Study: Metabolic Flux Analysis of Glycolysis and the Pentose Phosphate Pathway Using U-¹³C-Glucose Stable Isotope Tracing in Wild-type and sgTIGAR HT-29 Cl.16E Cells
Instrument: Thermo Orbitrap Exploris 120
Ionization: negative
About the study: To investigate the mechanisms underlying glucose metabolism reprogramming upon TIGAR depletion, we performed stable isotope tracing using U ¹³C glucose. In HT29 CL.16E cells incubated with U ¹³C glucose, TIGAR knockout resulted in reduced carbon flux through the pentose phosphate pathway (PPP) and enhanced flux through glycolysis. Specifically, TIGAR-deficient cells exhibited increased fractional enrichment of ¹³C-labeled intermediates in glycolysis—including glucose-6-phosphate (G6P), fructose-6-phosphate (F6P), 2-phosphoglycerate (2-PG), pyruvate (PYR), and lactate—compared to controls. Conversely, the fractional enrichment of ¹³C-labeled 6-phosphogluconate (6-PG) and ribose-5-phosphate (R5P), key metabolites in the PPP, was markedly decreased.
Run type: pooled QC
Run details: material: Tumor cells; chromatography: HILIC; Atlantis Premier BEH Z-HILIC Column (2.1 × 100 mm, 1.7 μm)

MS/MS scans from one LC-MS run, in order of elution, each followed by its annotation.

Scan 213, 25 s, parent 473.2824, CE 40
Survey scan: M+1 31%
473.2824 100 precursor
202.0788 22
203.0869 15
205.1597 14 C14H21O-
457.2507 12 C27H38O4P-
201.0717 4
59.0140 3
202.1029 1
267.1158 1 C14H20O3P-
78.9591 1 O3P-
Annotation: Likely formula C28H43O4P ([M-H]-, ion C28H42O4P-). Confidence 0.96.
Possible structures for C28H43O4P [M-H]- (probability): 0.24 bis(2,4-ditert-butylphenyl) hydrogen phosphate, CC(C)(C)c1ccc(OP(=O)(O)Oc2ccc(C(C)(C)C)cc2C(C)(C)C)c(C(C)(C)C)c1 | 0.22 bis(3,5-ditert-butyl-4-hydroxyphenyl)phosphinic acid, CC(C)(C)c1cc(P(=O)(O)c2cc(C(C)(C)C)c(O)c(C(C)(C)C)c2)cc(C(C)(C)C)c1O | 0.09 bis(3,5-ditert-butylphenyl) hydrogen phosphate, CC(C)(C)c1cc(OP(=O)(O)Oc2cc(C(C)(C)C)cc(C(C)(C)C)c2)cc(C(C)(C)C)c1 | 0.06 CC(C)(C)CC(C)(C)c1ccc(OP(=O)(O)Oc2ccc(C(C)(C)CC(C)(C)C)cc2)cc1 | 0.39 none of these

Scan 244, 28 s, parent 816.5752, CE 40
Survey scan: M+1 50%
253.2176 100 C16H29O2-
281.2488 81 C18H33O2-
742.5398 57 C41H77NO8P-
59.0139 25 C2H3O2-
202.0788 24
203.0869 22
78.9591 8 O3P-
279.2334 6 C18H31O2-
201.0723 5
168.0430 4 C4H11NO4P-
Annotation: Head-group and chain ions give phosphatidylcholine: PC 16:1_18:1, C42H80NO8P, [M+CH3COO]-. Double-bond positions are not determined.

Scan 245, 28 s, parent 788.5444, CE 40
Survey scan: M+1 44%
253.2171 100 C16H29O2-
714.5064 35 C39H73NO8P-
59.0138 19 C2H3O2-
202.0788 15
203.0867 13
78.9590 6 O3P-
201.0716 4
225.1857 3
478.2922 3
168.0434 3
Annotation: Head-group and chain ions give phosphatidylcholine: PC 16:1_16:1, C40H76NO8P, [M+CH3COO]-. Double-bond positions are not determined.

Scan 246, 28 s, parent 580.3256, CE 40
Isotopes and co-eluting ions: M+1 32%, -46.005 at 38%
253.2176 100 C16H29O2-
202.0788 35
506.2892 35 C24H45NO8P-
59.0139 32 C2H3O2-
203.0869 28
78.9591 14 O3P-
201.0726 8
168.0436 7 C4H11NO4P-
270.0751 4 C8H17NO7P-
224.0707 4
Annotation: Ion formula C27H51NO10P-; adduct and structure open. Confidence 0.97.

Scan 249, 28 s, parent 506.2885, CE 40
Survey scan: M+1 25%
281.2487 100 C18H33O2-
253.2174 62 C16H29O2-
202.0788 46
203.0872 36
506.2875 24 precursor
78.9590 23 O3P-
201.0714 13
152.9959 10 C3H6O5P-
140.0116 7 C2H7NO4P-
253.1837 3
Annotation: Ion formula probably C24H45NO8P-. Class: Glycerophospholipids. Possibly formed in the source. Confidence 0.80.

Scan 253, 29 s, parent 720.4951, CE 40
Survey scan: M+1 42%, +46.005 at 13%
301.2172 100 C20H29O2-
202.0788 96
203.0869 83
720.5004 35 precursor
78.9590 34 O3P-
59.0139 24 C2H3O2-
201.0717 23
253.2179 23 C16H29O2-
646.4819 23
436.2845 20 C21H43NO6P-
Annotation: Likely formula C41H72NO7P ([M-H]-, ion C41H71NO7P-). Class: Glycerophospholipids. Confidence 0.98.

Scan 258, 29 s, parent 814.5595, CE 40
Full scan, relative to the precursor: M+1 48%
202.0788 100
203.0869 88
279.2335 65 C18H31O2-
740.5234 51 C41H75NO8P-
253.2179 45 C16H29O2-
277.2174 29 C18H29O2-
59.0139 27 C2H3O2-
201.0715 18
255.2334 15 C16H31O2-
251.2022 13 C16H27O2-
Annotation: [M+CH3COO]- of PC 16:1_18:2, C42H78NO8P (rule-based lipid annotation).

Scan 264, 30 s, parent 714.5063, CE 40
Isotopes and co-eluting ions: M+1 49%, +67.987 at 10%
253.2172 100 C16H29O2-
202.0788 34
203.0868 28
281.2486 21 C18H33O2-
714.5074 17 precursor
78.9591 8 O3P-
201.0716 7
478.2942 5 C23H45NO7P-
279.2334 2
Annotation: phosphatidylethanolamine; PE 16:1_18:1; C39H74NO8P; [M-H]-. Chain lengths come from the fragments; sn-positions and double-bond positions are open. May be an in-source fragment of 245.

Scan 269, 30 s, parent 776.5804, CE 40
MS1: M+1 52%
253.2173 100 C16H29O2-
702.5396 61
202.0788 47
203.0870 37
59.0138 33 C2H3O2-
78.9590 17 O3P-
201.0715 13
227.2020 11 C14H27O2-
241.2171 11 C15H29O2-
267.2321 8 C17H31O2-
Annotation: Likely formula C40H80NO7P ([M+CH3COO]-, ion C42H83NO9P-). Confidence 0.95.

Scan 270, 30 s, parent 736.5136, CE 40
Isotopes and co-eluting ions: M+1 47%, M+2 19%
227.2016 100 C14H27O2-
202.0788 70
203.0871 63
662.4739 44
59.0139 29 C2H3O2-
255.2331 18 C16H31O2-
201.0711 16
78.9591 16 O3P-
61.9886 13
171.1027 11 C9H15O3-
Annotation: [M+CH3COO]- of PC 14:0_14:0, C36H72NO8P (rule-based lipid annotation).

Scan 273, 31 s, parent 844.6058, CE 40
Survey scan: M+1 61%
281.2485 100 C18H33O2-
770.5693 26 C43H81NO8P-
202.0788 20
59.0138 19 C2H3O2-
203.0870 17
78.9590 8 O3P-
201.0714 5
141.0172 4
506.3259 3
168.0434 3
Annotation: phosphatidylcholine; PC 18:1_18:1; C44H84NO8P; [M+CH3COO]-.

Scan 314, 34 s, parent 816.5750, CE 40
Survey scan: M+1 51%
253.2174 100 C16H29O2-
281.2486 82 C18H33O2-
742.5394 61 C41H77NO8P-
202.0788 45
203.0868 38
59.0139 30 C2H3O2-
78.9591 13 O3P-
201.0718 10
279.2326 7 C18H31O2-
168.0437 5 C4H11NO4P-
Annotation: Head-group and chain ions give phosphatidylcholine: PC 16:1_18:1, C42H80NO8P, [M+CH3COO]-.

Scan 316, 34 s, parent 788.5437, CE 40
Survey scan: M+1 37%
253.2173 100 C16H29O2-
202.0788 46
203.0868 40
714.5072 39 C39H73NO8P-
59.0138 20 C2H3O2-
78.9590 16 O3P-
201.0709 11
283.2637 10 C18H35O2-
701.5054 9
281.2508 8
Annotation: Head-group and chain ions give phosphatidylcholine: PC 16:1_16:1, C40H76NO8P, [M+CH3COO]-. Chain lengths come from the fragments; sn-positions and double-bond positions are open.

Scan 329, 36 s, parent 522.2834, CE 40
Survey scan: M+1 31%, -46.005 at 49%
152.9960 100 C3H6O5P-
202.0788 89
203.0871 77
78.9591 44 O3P-
435.2514 35 C21H40O7P-
201.0722 20
202.0560 6
522.2776 4
61.9884 4
96.9699 4
Annotation: Ion formula C24H45NO9P-; adduct and structure open. Confidence 1.00.

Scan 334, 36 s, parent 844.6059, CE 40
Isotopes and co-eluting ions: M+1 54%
281.2487 100 C18H33O2-
202.0788 74
203.0870 59
770.5718 27 C43H81NO8P-
59.0139 19 C2H3O2-
201.0714 18
78.9592 9 O3P-
141.0165 5
224.0703 3
61.9885 3
Annotation: Head-group and chain ions give phosphatidylcholine: PC 18:1_18:1, C44H84NO8P, [M+CH3COO]-. Chain lengths come from the fragments; sn-positions and double-bond positions are open.

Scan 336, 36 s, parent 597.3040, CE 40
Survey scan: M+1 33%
202.0788 100
203.0868 76
597.3037 36 precursor
201.0720 26
281.2487 23 C18H33O2-
152.9956 20 C3H6O5P-
78.9591 16 O3P-
61.9885 6
241.0126 5 C6H10O8P-
557.5040 3
Annotation: [M-H]- of LPI 18:1, C27H51O12P (rule-based lipid annotation).

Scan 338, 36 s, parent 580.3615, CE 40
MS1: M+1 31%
281.2487 100 C18H33O2-
506.3260 60 C25H49NO7P-
202.0788 30
203.0870 24
59.0139 23 C2H3O2-
78.9591 14 O3P-
253.2181 9 C16H29O2-
224.0694 7 C7H15NO5P-
201.0711 6
168.0432 3
Annotation: Ion formula C28H55NO9P-; adduct and structure open. Confidence 0.99.

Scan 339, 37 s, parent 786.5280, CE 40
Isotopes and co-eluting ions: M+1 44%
202.0788 100
203.0872 73
281.2489 50 C18H33O2-
201.0714 26
699.4978 24 C39H72O8P-
78.9591 24 O3P-
152.9961 24 C3H6O5P-
417.2396 16
283.2635 8 C18H35O2-
61.9886 5
Annotation: Level 3: PS 18:1_18:1 | C42H78NO10P | [M-H]-. Double-bond positions are not determined.

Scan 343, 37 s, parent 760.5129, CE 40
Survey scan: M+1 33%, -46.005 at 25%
202.0788 100
203.0871 82
78.9590 45 O3P-
673.4806 31 C37H70O8P-
283.2643 30 C18H35O2-
201.0704 26
152.9960 23 C3H6O5P-
255.2338 17 C16H31O2-
253.2167 15 C16H29O2-
281.2494 11 C18H33O2-
Annotation: Level 3: PS 34:1 | C40H76NO10P | [M-H]-.

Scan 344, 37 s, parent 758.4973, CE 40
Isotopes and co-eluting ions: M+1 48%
202.0788 100
203.0872 77
281.2488 67 C18H33O2-
78.9592 35 O3P-
671.4651 34 C37H68O8P-
152.9960 27 C3H6O5P-
201.0726 23
253.2167 18 C16H29O2-
417.2409 15 C21H38O6P-
61.9885 7
Annotation: [M-H]- of PS 16:1_18:1, C40H74NO10P (rule-based lipid annotation). Double-bond positions are not determined.

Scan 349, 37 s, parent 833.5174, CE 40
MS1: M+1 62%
202.0788 100
203.0870 75
833.5186 25 precursor
201.0712 25
281.2483 24 C18H33O2-
253.2176 19 C16H29O2-
78.9593 18 O3P-
241.0118 13 C6H10O8P-
61.9885 10
152.9963 8 C3H6O5P-
Annotation: [M-H]- of PI 16:1_18:1, C43H79O13P (rule-based lipid annotation). Chain lengths come from the fragments; sn-positions and double-bond positions are open.

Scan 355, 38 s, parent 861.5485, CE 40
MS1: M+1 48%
202.0788 100
203.0868 82
281.2495 26 C18H33O2-
201.0723 22
78.9594 12 O3P-
861.5466 12 precursor
241.0132 8
61.9886 8
316.9232 3
151.1586 3
Annotation: phosphatidylinositol; PI 18:1_18:1; C45H83O13P; [M-H]-. Double-bond positions are not determined.

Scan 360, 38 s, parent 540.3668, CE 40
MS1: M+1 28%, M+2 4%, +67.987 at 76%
202.0788 100
203.0870 85
466.3313 81 C23H49NO6P-
78.9592 58 O3P-
201.0721 26
59.0139 24 C2H3O2-
168.0431 13 C4H11NO4P-
377.2455 9 C19H38O5P-
241.2179 9 C15H29O2-
440.7995 4
Annotation: Formula only (level 4): C25H54NO6P, [M+HCOO]-.

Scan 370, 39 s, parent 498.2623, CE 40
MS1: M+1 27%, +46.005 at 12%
202.0788 100
203.0868 87
301.2180 58 C20H29O2-
201.0715 29
78.9592 13 O3P-
257.2283 11 C19H29-
196.0382 10 C5H11NO5P-
140.0130 6
59.0138 6 C2H3O2-
214.0468 6
Annotation: lysophosphatidylethanolamine; LPE 20:5; C25H42NO7P; [M-H]-.

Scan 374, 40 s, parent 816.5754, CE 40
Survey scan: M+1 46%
253.2175 100 C16H29O2-
281.2488 79 C18H33O2-
742.5391 53 C41H77NO8P-
202.0788 51
203.0867 48
59.0139 28 C2H3O2-
201.0713 11
78.9592 10 O3P-
279.2333 7 C18H31O2-
224.0702 5 C7H15NO5P-
Annotation: Fragments are those of a phosphatidylcholine. Mass fits PC 16:1_18:1, C42H80NO8P, as [M+CH3COO]-. Double-bond positions are not determined.

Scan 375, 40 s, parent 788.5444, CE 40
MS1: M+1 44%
253.2172 100 C16H29O2-
203.0869 51
202.0788 50
714.5073 33 C39H73NO8P-
59.0139 18 C2H3O2-
201.0711 14
78.9592 11 O3P-
283.2633 9
281.2486 6 C18H33O2-
701.5073 6
Annotation: PC 16:1_16:1, C40H76NO8P, [M+CH3COO]-; phosphatidylcholine by its class-specific fragments. Chain lengths come from the fragments; sn-positions and double-bond positions are open.

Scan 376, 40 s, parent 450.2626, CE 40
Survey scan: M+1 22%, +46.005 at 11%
202.0788 100
203.0870 90
253.2173 75 C16H29O2-
201.0719 25
78.9592 10 O3P-
196.0378 7 C5H11NO5P-
253.2495 7
202.1030 6
450.2594 6 precursor
438.7815 4
Annotation: Fragments are those of a lysophosphatidylethanolamine. Mass fits LPE 16:1, C21H42NO7P, as [M-H]-.

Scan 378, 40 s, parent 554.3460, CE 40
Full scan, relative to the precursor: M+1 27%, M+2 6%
255.2332 100 C16H31O2-
480.3094 65 C23H47NO7P-
202.0788 34
203.0870 28
59.0139 23 C2H3O2-
78.9591 19 O3P-
329.2489 10
201.0718 8
224.0699 6 C7H15NO5P-
168.0435 4
Annotation: Ion formula C26H53NO9P-; adduct and structure open. Confidence 1.00.

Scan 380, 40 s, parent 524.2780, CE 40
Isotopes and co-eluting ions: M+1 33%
202.0788 100
203.0868 72
152.9959 37 C3H6O5P-
78.9591 34 O3P-
327.2331 30 C22H31O2-
437.2659 18
201.0719 18
524.2823 17 precursor
59.0139 7 C2H3O2-
283.2428 7 C21H31-
Annotation: lysophosphatidylethanolamine; LPE 22:6; C27H44NO7P; [M-H]-. Double-bond position and branching are not determined.

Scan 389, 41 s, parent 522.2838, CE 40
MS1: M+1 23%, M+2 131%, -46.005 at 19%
202.0788 100
152.9960 94 C3H6O5P-
203.0872 75
78.9591 45 O3P-
435.2517 27 C21H40O7P-
201.0712 25
96.9704 6 H2O4P-
522.2795 4 precursor
61.9888 3
390.2339 3
Annotation: Ion formula C24H45NO9P-; adduct and structure open. Confidence 1.00.
